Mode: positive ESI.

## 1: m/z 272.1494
mz[109.065]=18 [C7H9O+]
mz[111.044]=100 [C6H7O2+]
mz[121.101]=12
mz[123.080]=7
mz[123.117]=8
mz[139.112]=15 [C9H15O+]
mz[149.096]=7 [C10H13O+]
mz[167.107]=90 [C10H15O2+]
mz[173.096]=9 [C12H13O+]
mz[177.091]=6 [C11H13O2+]
mz[179.070]=6 [C10H11O3+]
mz[191.107]=20 [C12H15O2+]
mz[201.091]=7 [C13H13O2+]
mz[209.117]=34 [C12H17O3+]
mz[219.102]=21 [C13H15O3+]
mz[237.112]=26 [C13H17O4+]
mz[255.123]=71 [C13H19O5+]
mz[272.150]=10 [C13H22NO5+ precursor]
-> Ion C13H22NO5+, likely [M+NH4]+ of C13H18O5; structure open. Eluted at 3.3 min.

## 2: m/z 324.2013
mz[79.054]=8 [C6H7+]
mz[81.070]=6 [C6H9+]
mz[93.070]=6 [C7H9+]
mz[95.049]=6 [C6H7O+]
mz[95.085]=39 [C7H11+]
mz[97.065]=75 [C6H9O+]
mz[99.044]=33 [C5H7O2+]
mz[101.060]=50 [C5H9O2+]
mz[111.080]=21 [C7H11O+]
mz[113.060]=100 [C6H9O2+]
mz[115.075]=7 [C6H11O2+]
mz[121.101]=6
mz[123.080]=22
mz[131.070]=43
mz[137.096]=11
mz[179.106]=7 [C11H15O2+]
mz[279.093]=6
mz[289.164]=12 [C14H25O6+]
-> Ion C14H30NO7+, likely [M+NH4]+ of C14H26O7; structure open. Eluted at 3.3 min.

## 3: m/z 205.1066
mz[87.044]=97 [C4H7O2+]
mz[101.060]=100 [C5H9O2+]
mz[105.055]=9 [C4H9O3+]
mz[119.070]=60 [C5H11O3+]
mz[170.089]=4
-> Ion C9H17O5+, likely [M+H]+ of C9H16O5; structure open. Eluted at 3.3 min.

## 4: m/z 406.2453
mz[81.070]=7 [C6H9+]
mz[97.065]=34 [C6H9O+]
mz[99.044]=15 [C5H7O2+]
mz[101.060]=22 [C5H9O2+]
mz[109.065]=42 [C7H9O+]
mz[111.044]=12 [C6H7O2+]
mz[111.080]=14 [C7H11O+]
mz[113.060]=12 [C6H9O2+]
mz[115.075]=17 [C6H11O2+]
mz[121.101]=8
mz[123.080]=33
mz[125.060]=11
mz[127.075]=9
mz[139.075]=10
mz[141.091]=9
mz[165.091]=7 [C10H13O2+]
mz[169.086]=100
mz[406.240]=7 [C19H36NO8+ precursor]
-> Ion C19H36NO8+, likely [M+NH4]+ of C19H32O8; structure open. Eluted at 3.3 min.

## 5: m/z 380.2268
mz[85.028]=26 [C4H5O2+]
mz[89.060]=22 [C4H9O2+]
mz[95.049]=19 [C6H7O+]
mz[95.085]=28 [C7H11+]
mz[97.065]=100 [C6H9O+]
mz[99.044]=70 [C5H7O2+]
mz[101.060]=69 [C5H9O2+]
mz[109.065]=24 [C7H9O+]
mz[111.044]=15 [C6H7O2+]
mz[111.080]=38 [C7H11O+]
mz[113.060]=49 [C6H9O2+]
mz[115.075]=32 [C6H11O2+]
mz[123.080]=47
mz[125.059]=18
mz[131.070]=31
mz[139.075]=15
mz[141.091]=14
mz[380.228]=25 [C17H34NO8+ precursor]
-> Ion C17H34NO8+, likely [M+NH4]+ of C17H30O8; structure open. Eluted at 3.3 min.

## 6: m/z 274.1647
mz[101.060]=31 [C5H9O2+]
mz[109.065]=14 [C7H9O+]
mz[111.044]=28 [C6H7O2+]
mz[111.080]=42 [C7H11O+]
mz[113.060]=61 [C6H9O2+]
mz[147.117]=11 [C11H15+]
mz[151.112]=16 [C10H15O+]
mz[165.127]=6 [C11H17O+]
mz[169.122]=16 [C10H17O2+]
mz[175.112]=20 [C12H15O+]
mz[183.138]=7 [C11H19O2+]
mz[193.122]=75 [C12H17O2+]
mz[203.106]=12 [C13H15O2+]
mz[211.133]=46 [C12H19O3+]
mz[221.117]=49 [C13H17O3+]
mz[239.128]=100 [C13H19O4+]
mz[257.138]=50 [C13H21O5+]
mz[274.165]=14 [C13H24NO5+ precursor]
-> Ion C13H24NO5+, likely [M+NH4]+ of C13H20O5; structure open. Eluted at 3.5 min.
Candidates for C13H20O5 [M+NH4]+, with the chance of each: CC1CC(C)(C2OC(=O)C(C)C(O)C2C)OC1=O 0.34; CC(=O)C1(C)CC2(O)CC(C)(C(C)=O)OC2(C)O1 0.08; something else 0.58

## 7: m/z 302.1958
mz[97.065]=63 [C6H9O+]
mz[99.044]=43 [C5H7O2+]
mz[101.060]=100 [C5H9O2+]
mz[102.091]=37
mz[109.065]=48 [C7H9O+]
mz[111.044]=33 [C6H7O2+]
mz[113.060]=63 [C6H9O2+]
mz[121.101]=35
mz[123.080]=90
mz[125.060]=36
mz[127.075]=33
mz[139.075]=32
mz[169.086]=67
mz[179.106]=34
mz[209.117]=38 [C12H17O3+]
mz[221.153]=33 [C14H21O2+]
mz[267.159]=43 [C15H23O4+]
mz[302.196]=92 [C15H28NO5+ precursor]
-> Ion formula C15H28NO5+; adduct and structure open. Eluted at 3.5 min.

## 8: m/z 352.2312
mz[79.054]=11 [C6H7+]
mz[81.070]=13 [C6H9+]
mz[85.028]=10 [C4H5O2+]
mz[85.065]=11 [C5H9O+]
mz[95.085]=32 [C7H11+]
mz[97.065]=100 [C6H9O+]
mz[99.044]=32 [C5H7O2+]
mz[101.060]=68 [C5H9O2+]
mz[109.065]=19 [C7H9O+]
mz[111.044]=9 [C6H7O2+]
mz[111.080]=21 [C7H11O+]
mz[113.060]=67 [C6H9O2+]
mz[115.075]=23 [C6H11O2+]
mz[123.080]=39
mz[131.070]=42
mz[137.096]=12
mz[149.060]=13 [C9H9O2+]
mz[352.233]=9 [C16H34NO7+ precursor]
-> Ion C16H34NO7+, likely [M+NH4]+ of C16H30O7; structure open. Eluted at 3.6 min.

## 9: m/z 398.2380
mz[79.055]=9 [C6H7+]
mz[83.049]=10 [C5H7O+]
mz[85.029]=10 [C4H5O2+]
mz[85.065]=12 [C5H9O+]
mz[95.086]=24 [C7H11+]
mz[97.065]=100 [C6H9O+]
mz[99.044]=60 [C5H7O2+]
mz[99.081]=9 [C6H11O+]
mz[101.060]=46 [C5H9O2+]
mz[111.080]=26 [C7H11O+]
mz[113.060]=52 [C6H9O2+]
mz[115.075]=19 [C6H11O2+]
mz[123.080]=37
mz[125.060]=9
mz[131.070]=12
mz[137.096]=10
mz[171.102]=8 [C9H15O3+]
mz[171.138]=10 [C10H19O2+]
-> Ion formula C17H36NO9+; adduct and structure open. Another ion of the same compound would help confirm this. Eluted at 3.7 min.

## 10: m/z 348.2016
mz[93.070]=15 [C7H9+]
mz[95.086]=31 [C7H11+]
mz[97.065]=100 [C6H9O+]
mz[99.044]=47 [C5H7O2+]
mz[101.060]=55 [C5H9O2+]
mz[109.065]=50 [C7H9O+]
mz[109.101]=15 [C8H13+]
mz[111.080]=37 [C7H11O+]
mz[113.060]=58 [C6H9O2+]
mz[115.075]=32 [C6H11O2+]
mz[121.101]=17
mz[123.080]=74
mz[125.060]=23
mz[127.075]=18
mz[141.091]=17
mz[157.086]=17 [C8H13O3+]
mz[169.086]=92
mz[280.097]=15
-> Ion C16H30NO7+, likely [M+NH4]+ of C16H26O7; structure open. Eluted at 3.7 min.

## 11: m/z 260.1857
mz[95.085]=12 [C7H11+]
mz[97.065]=12 [C6H9O+]
mz[109.065]=8 [C7H9O+]
mz[109.101]=14 [C8H13+]
mz[113.060]=33 [C6H9O2+]
mz[121.101]=23
mz[123.080]=15
mz[123.117]=14
mz[137.096]=15
mz[151.148]=10 [C11H19+]
mz[161.132]=31 [C12H17+]
mz[165.091]=11 [C10H13O2+]
mz[169.086]=8
mz[179.143]=100 [C12H19O+]
mz[183.101]=12 [C10H15O3+]
mz[197.153]=56 [C12H21O2+]
mz[207.138]=12 [C13H19O2+]
mz[243.159]=92 [C13H23O4+]
-> Ion formula C13H26NO4+; adduct and structure open. Eluted at 3.9 min.

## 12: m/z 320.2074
mz[95.086]=15 [C7H11+]
mz[97.065]=72 [C6H9O+]
mz[99.044]=19 [C5H7O2+]
mz[99.080]=39 [C6H11O+]
mz[101.060]=26 [C5H9O2+]
mz[107.086]=8 [C8H11+]
mz[109.065]=12 [C7H9O+]
mz[111.080]=12 [C7H11O+]
mz[113.060]=100 [C6H9O2+]
mz[115.075]=18 [C6H11O2+]
mz[123.080]=37
mz[125.060]=15
mz[125.096]=7
mz[127.075]=44
mz[139.075]=12
mz[143.070]=7 [C7H11O3+]
mz[167.107]=7 [C10H15O2+]
mz[185.117]=7 [C10H17O3+]
-> Ion C15H30NO6+, likely [M+NH4]+ of C15H26O6; structure open. Eluted at 3.9 min.
Candidates for C15H26O6 [M+NH4]+, with the chance of each: CC1(C)OCC(C2OC(C)(C)OC2C2COC(C)(C)O2)O1 0.21; something else 0.79

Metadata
Acquired on: Q Exactive
Study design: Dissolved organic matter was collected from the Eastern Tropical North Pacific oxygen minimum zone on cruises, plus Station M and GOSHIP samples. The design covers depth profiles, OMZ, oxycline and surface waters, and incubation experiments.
Run details: run type: blank; method: C18 reverse phase, Q Exactive, positive ESI
Title: Lab ETNP 2017 and 2018
Accession: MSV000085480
